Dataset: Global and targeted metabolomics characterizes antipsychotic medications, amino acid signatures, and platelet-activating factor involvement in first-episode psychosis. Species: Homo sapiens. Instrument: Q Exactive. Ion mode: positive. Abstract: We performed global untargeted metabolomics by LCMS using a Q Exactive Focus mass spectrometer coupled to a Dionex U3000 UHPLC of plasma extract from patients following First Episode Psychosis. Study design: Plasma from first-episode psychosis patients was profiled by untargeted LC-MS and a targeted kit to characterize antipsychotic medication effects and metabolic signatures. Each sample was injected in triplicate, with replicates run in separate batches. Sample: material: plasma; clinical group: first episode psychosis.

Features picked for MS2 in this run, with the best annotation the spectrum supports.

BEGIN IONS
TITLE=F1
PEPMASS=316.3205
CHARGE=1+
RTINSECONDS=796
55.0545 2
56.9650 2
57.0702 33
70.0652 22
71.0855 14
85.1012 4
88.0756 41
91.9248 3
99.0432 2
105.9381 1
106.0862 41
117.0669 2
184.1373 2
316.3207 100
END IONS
Composition C19H42NO2+; not identified further. (p = 1.00).
Peak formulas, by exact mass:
  55.0545: C4H7+
  57.0702: C4H9+
  71.0855: C5H11+
  85.1012: C6H13+
  316.3207: precursor

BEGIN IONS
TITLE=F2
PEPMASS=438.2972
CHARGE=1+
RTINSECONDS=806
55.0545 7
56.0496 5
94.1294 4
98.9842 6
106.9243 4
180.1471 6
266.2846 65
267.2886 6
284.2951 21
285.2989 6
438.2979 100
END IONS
Likely formula C21H44NO6P ([M+H]+, ion C21H45NO6P+). (p = 0.94).
Peak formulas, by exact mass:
  55.0545: C4H7+
  56.0496: C3H6N+
  98.9842: H4O4P+
  266.2846: C18H36N+ (loss of C3H9O6P)
  284.2951: C18H38NO+ (loss of C3H7O5P)
  438.2979: precursor

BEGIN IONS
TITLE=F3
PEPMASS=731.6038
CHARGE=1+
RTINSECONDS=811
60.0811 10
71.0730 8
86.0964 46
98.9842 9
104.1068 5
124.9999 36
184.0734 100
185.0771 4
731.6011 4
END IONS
Lipid: SM 36:1;O2 (C41H83N2O6P, [M+H]+). Sum composition; the individual chains are not resolved.
Peak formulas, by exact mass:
  60.0811: C3H10N+
  86.0964: C5H12N+
  98.9842: H4O4P+
  104.1068: C5H14NO+
  124.9999: C2H6O4P+
  184.0734: C5H15NO4P+
  731.6011: precursor

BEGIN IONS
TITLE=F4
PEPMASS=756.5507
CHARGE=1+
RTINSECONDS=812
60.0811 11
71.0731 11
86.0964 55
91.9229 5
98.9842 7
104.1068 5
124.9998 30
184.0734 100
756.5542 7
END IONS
Fragments are those of a phosphatidylcholine. Mass fits PC 34:3, C42H78NO8P, as [M+H]+.
Peak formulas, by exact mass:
  60.0811: C3H10N+
  86.0964: C5H12N+
  98.9842: H4O4P+
  104.1068: C5H14NO+
  124.9998: C2H6O4P+
  184.0734: C5H15NO4P+
  756.5542: precursor

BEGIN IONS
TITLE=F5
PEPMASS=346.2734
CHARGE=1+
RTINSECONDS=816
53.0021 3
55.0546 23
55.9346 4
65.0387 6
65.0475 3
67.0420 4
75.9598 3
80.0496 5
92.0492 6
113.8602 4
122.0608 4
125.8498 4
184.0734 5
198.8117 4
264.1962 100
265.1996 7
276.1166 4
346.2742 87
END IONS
Composition C22H36NO2+; not identified further. (p = 0.98).
Peak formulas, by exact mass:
  55.0546: C4H7+
  65.0387: C5H5+
  80.0496: C5H6N+
  92.0492: C6H6N+
  122.0608: C7H8NO+
  264.1962: C16H26NO2+ (loss of C6H10)
  346.2742: precursor

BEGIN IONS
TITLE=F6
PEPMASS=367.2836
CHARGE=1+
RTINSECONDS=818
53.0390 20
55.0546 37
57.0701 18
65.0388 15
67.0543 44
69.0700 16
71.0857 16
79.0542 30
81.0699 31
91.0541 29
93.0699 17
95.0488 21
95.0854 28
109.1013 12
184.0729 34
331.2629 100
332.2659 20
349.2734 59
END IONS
The ion is best explained as C22H39O4+.
Peak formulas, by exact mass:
  53.0390: C4H5+
  55.0546: C4H7+
  57.0701: C4H9+
  65.0388: C5H5+
  67.0543: C5H7+
  69.0700: C5H9+
  71.0857: C5H11+
  79.0542: C6H7+
  81.0699: C6H9+
  91.0541: C7H7+
  93.0699: C7H9+
  95.0488: C6H7O+
  95.0854: C7H11+
  109.1013: C8H13+
  184.0729: C9H12O4+•
  331.2629: C22H35O2+ (loss of 2 H2O)
  349.2734: C22H37O3+ (loss of H2O)

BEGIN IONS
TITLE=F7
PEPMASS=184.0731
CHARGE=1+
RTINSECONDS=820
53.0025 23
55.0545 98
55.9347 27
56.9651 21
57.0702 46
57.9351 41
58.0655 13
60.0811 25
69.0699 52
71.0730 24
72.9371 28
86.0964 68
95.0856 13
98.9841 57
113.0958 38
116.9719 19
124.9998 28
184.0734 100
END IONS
Composition C5H15NO4P+; not identified further. Possibly formed in the source. (p = 0.98).
Peak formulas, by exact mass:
  53.0025: C3HO+ (loss of C2H14NO3P)
  55.0545: C4H7+ (loss of CH8NO4P)
  57.0702: C4H9+ (loss of CH6NO4P)
  58.0655: C3H8N+ (loss of C2H7O4P)
  60.0811: C3H10N+ (loss of C2H5O4P)
  69.0699: C5H9+ (loss of H6NO4P)
  86.0964: C5H12N+ (loss of H3PO4)
  98.9841: H4O4P+ (loss of C5H11N)
  124.9998: C2H6O4P+ (loss of C3H9N)
  184.0734: precursor

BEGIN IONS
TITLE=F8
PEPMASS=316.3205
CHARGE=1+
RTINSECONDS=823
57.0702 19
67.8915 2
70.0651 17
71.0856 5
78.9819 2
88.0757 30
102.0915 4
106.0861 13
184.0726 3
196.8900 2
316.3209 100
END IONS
Composition C19H42NO2+; not identified further. (p = 1.00).
Peak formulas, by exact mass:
  57.0702: C4H9+
  71.0856: C5H11+
  316.3209: precursor

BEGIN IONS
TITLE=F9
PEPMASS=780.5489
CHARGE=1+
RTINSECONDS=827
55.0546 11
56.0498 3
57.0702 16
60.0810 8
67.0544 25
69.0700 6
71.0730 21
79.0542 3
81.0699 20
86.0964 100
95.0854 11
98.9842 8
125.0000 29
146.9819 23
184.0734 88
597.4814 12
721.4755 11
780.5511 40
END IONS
[M+Na]+ of PC 34:2, C42H80NO8P. Another ion of the same compound would help confirm this. (p = 0.92).
Peak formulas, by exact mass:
  55.0546: C4H7+
  57.0702: C4H9+
  60.0810: C3H10N+
  67.0544: C5H7+
  69.0700: C5H9+
  81.0699: C6H9+
  86.0964: C5H12N+
  95.0854: C7H11+
  146.9819: C2H5NaO4P+
  721.4755: C39H71NaO8P+ (loss of C3H9N)
  780.5511: precursor

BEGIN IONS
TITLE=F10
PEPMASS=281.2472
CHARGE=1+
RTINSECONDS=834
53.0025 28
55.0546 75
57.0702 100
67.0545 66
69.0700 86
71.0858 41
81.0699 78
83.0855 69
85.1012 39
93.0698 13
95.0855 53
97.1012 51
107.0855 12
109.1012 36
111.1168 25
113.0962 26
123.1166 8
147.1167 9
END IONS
Composition C18H33O2+; not identified further. Likely class: Fatty Acyls. (p = 1.00).
Peak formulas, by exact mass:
  53.0025: C3HO+
  55.0546: C4H7+
  57.0702: C4H9+
  67.0545: C5H7+
  69.0700: C5H9+
  71.0858: C5H11+
  81.0699: C6H9+
  83.0855: C6H11+ (loss of C12H22O2)
  85.1012: C6H13+ (loss of C12H20O2)
  93.0698: C7H9+ (loss of C11H24O2)
  95.0855: C7H11+ (loss of C11H22O2)
  97.1012: C7H13+ (loss of C11H20O2)
  107.0855: C8H11+ (loss of C10H22O2)
  109.1012: C8H13+ (loss of C10H20O2)
  111.1168: C8H15+ (loss of C10H18O2)
  113.0962: C7H13O+ (loss of C11H20O)
  123.1166: C9H15+ (loss of C9H18O2)
  147.1167: C11H15+ (loss of C7H18O2)

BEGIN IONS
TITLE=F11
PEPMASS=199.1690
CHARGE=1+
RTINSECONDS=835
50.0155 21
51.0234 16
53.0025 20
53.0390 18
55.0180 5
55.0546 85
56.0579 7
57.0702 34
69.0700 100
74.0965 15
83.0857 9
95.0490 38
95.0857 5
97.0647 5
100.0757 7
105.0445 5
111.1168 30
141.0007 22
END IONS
Likely formula C12H22O2 ([M+H]+, ion C12H23O2+). (p = 0.97).
Peak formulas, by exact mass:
  50.0155: C4H2+•
  51.0234: C4H3+ (loss of C8H20O2)
  53.0025: C3HO+ (loss of C9H22O)
  53.0390: C4H5+ (loss of C8H18O2)
  55.0180: C3H3O+ (loss of C9H20O)
  55.0546: C4H7+ (loss of C8H16O2)
  57.0702: C4H9+ (loss of C8H14O2)
  69.0700: C5H9+ (loss of C7H14O2)
  83.0857: C6H11+ (loss of C6H12O2)
  95.0490: C6H7O+ (loss of C6H16O)
  95.0857: C7H11+ (loss of C5H12O2)
  97.0647: C6H9O+ (loss of C6H14O)
  111.1168: C8H15+ (loss of C4H8O2)
Possible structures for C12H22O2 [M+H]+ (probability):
  Citronellyloxyacetaldehyde, CC(C)=CCCC(C)CCOCC=O 20%
  Citronellyl acetate, CC(=O)OCCC(C)CCC=C(C)C 9%
  other 71%

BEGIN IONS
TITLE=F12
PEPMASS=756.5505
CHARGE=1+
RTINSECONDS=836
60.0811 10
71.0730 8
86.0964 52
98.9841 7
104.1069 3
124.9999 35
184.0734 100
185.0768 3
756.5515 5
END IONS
Lipid: PC 34:3 (C42H78NO8P, [M+H]+).
Peak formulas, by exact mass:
  60.0811: C3H10N+
  86.0964: C5H12N+
  98.9841: H4O4P+
  124.9999: C2H6O4P+
  184.0734: C5H15NO4P+
  756.5515: precursor

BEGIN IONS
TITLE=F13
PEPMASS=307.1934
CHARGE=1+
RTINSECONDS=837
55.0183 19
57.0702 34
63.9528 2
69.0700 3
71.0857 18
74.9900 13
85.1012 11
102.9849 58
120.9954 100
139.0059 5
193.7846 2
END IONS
Likely formula C15H30O4S ([M+H]+, ion C15H31O4S+). (p = 0.99).
Peak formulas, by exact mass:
  55.0183: C3H3O+
  57.0702: C4H9+
  71.0857: C5H11+
  74.9900: C2H3OS+
  85.1012: C6H13+
  102.9849: C3H3O2S+
  120.9954: C3H5O3S+ (loss of C12H26O)
  139.0059: C3H7O4S+ (loss of C12H24)
Possible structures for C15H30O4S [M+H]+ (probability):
  3-dodecylsulfonylpropanoic acid, CCCCCCCCCCCCS(=O)(=O)CCC(=O)O 16%
  other 84%

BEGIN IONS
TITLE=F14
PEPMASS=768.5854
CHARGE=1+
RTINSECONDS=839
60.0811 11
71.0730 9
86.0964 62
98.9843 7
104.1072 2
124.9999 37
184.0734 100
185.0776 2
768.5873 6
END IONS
Level 3: PC O-36:4 | C44H82NO7P | [M+H]+.
Peak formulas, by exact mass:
  60.0811: C3H10N+
  86.0964: C5H12N+
  98.9843: H4O4P+
  124.9999: C2H6O4P+
  184.0734: C5H15NO4P+
  768.5873: precursor

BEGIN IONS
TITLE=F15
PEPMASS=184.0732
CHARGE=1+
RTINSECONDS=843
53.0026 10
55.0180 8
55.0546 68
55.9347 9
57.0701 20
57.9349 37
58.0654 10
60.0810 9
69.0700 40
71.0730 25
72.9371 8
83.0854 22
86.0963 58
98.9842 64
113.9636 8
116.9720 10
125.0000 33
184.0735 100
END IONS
Composition C5H15NO4P+; not identified further. Possibly formed in the source. (p = 0.98).
Peak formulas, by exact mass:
  53.0026: C3HO+ (loss of C2H14NO3P)
  55.0180: C3H3O+ (loss of C2H12NO3P)
  55.0546: C4H7+ (loss of CH8NO4P)
  57.0701: C4H9+ (loss of CH6NO4P)
  58.0654: C3H8N+ (loss of C2H7O4P)
  60.0810: C3H10N+ (loss of C2H5O4P)
  69.0700: C5H9+ (loss of H6NO4P)
  86.0963: C5H12N+ (loss of H3PO4)
  98.9842: H4O4P+ (loss of C5H11N)
  125.0000: C2H6O4P+ (loss of C3H9N)
  184.0735: precursor

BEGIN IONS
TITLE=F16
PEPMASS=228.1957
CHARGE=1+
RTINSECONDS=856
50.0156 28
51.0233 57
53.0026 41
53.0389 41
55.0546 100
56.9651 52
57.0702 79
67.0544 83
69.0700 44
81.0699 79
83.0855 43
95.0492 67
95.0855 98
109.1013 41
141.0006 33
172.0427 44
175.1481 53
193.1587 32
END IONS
Composition C13H26NO2+; not identified further. (p = 0.97).
Peak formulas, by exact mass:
  50.0156: C4H2+•
  51.0233: C4H3+ (loss of C9H23NO2)
  53.0026: C3HO+ (loss of C10H25NO)
  53.0389: C4H5+ (loss of C9H21NO2)
  55.0546: C4H7+ (loss of C9H19NO2)
  57.0702: C4H9+ (loss of C9H17NO2)
  67.0544: C5H7+ (loss of C8H19NO2)
  69.0700: C5H9+ (loss of C8H17NO2)
  81.0699: C6H9+ (loss of C7H17NO2)
  83.0855: C6H11+ (loss of C7H15NO2)
  95.0492: C6H7O+ (loss of C7H19NO)
  95.0855: C7H11+ (loss of C6H15NO2)
  109.1013: C8H13+ (loss of C5H13NO2)
  175.1481: C13H19+ (loss of 2 H2O + NH3)
  193.1587: C13H21O+ (loss of H2O + NH3)

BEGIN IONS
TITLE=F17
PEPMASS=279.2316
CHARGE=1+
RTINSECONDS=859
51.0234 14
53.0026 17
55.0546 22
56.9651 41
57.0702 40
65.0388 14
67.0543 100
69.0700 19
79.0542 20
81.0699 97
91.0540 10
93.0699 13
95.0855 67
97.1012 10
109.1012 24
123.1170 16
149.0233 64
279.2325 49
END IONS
Composition C18H31O2+; not identified further. Likely class: Fatty Acyls. (p = 1.00).
Peak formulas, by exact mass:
  51.0234: C4H3+
  53.0026: C3HO+
  55.0546: C4H7+
  57.0702: C4H9+
  65.0388: C5H5+
  67.0543: C5H7+
  69.0700: C5H9+
  79.0542: C6H7+
  81.0699: C6H9+ (loss of C12H22O2)
  91.0540: C7H7+ (loss of C11H24O2)
  93.0699: C7H9+ (loss of C11H22O2)
  95.0855: C7H11+ (loss of C11H20O2)
  97.1012: C7H13+ (loss of C11H18O2)
  109.1012: C8H13+ (loss of C10H18O2)
  123.1170: C9H15+ (loss of C9H16O2)
  279.2325: precursor

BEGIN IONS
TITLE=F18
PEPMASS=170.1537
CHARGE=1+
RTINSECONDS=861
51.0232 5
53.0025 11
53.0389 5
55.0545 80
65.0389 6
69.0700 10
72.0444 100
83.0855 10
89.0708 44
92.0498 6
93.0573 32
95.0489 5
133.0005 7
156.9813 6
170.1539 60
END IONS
Composition C10H20NO+; not identified further. (p = 1.00).
Peak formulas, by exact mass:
  51.0232: C4H3+ (loss of C6H17NO)
  53.0025: C3HO+ (loss of C7H19N)
  53.0389: C4H5+ (loss of C6H15NO)
  55.0545: C4H7+ (loss of C6H13NO)
  65.0389: C5H5+ (loss of C5H15NO)
  69.0700: C5H9+ (loss of C5H11NO)
  72.0444: C3H6NO+ (loss of C7H14)
  83.0855: C6H11+ (loss of C4H9NO)
  170.1539: precursor

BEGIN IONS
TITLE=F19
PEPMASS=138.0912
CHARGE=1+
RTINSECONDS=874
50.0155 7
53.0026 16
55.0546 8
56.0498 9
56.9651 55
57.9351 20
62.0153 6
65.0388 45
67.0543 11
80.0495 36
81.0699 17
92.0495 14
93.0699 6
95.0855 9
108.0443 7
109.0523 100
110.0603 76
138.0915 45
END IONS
Likely formula C8H11NO ([M+H]+, ion C8H12NO+). Likely class: Phenol ethers. (p = 0.96).
Peak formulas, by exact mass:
  53.0026: C3HO+ (loss of C5H11N)
  55.0546: C4H7+ (loss of C4H5NO)
  56.0498: C3H6N+ (loss of C5H6O)
  65.0388: C5H5+ (loss of C3H7NO)
  67.0543: C5H7+ (loss of C3H5NO)
  80.0495: C5H6N+ (loss of C3H6O)
  81.0699: C6H9+ (loss of C2H3NO)
  92.0495: C6H6N+ (loss of C2H6O)
  93.0699: C7H9+ (loss of CH3NO)
  95.0855: C7H11+ (loss of HNCO)
  108.0443: C6H6NO+ (loss of C2H6)
  109.0523: C6H7NO+•
  110.0603: C6H8NO+ (loss of C2H4)
  138.0915: precursor
Possible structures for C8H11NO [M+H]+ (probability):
  o-phenetidine, CCOc1ccccc1N 49%
  p-phenetidine, CCOc1ccc(N)cc1 11%
  other 40%

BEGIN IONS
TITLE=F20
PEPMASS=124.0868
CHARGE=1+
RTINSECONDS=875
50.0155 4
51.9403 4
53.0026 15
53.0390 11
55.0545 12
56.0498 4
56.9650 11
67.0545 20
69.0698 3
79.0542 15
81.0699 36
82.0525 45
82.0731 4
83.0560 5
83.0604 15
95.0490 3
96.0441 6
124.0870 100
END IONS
Composition C6H10N3+; not identified further. (p = 0.93).
Peak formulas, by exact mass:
  53.0390: C4H5+ (loss of C2H5N3)
  55.0545: C4H7+ (loss of C2H3N3)
  56.0498: C3H6N+ (loss of C3H4N2)
  67.0545: C5H7+ (loss of CH3N3)
  69.0698: C5H9+ (loss of CHN3)
  83.0604: C4H7N2+ (loss of C2H3N)
  124.0870: precursor
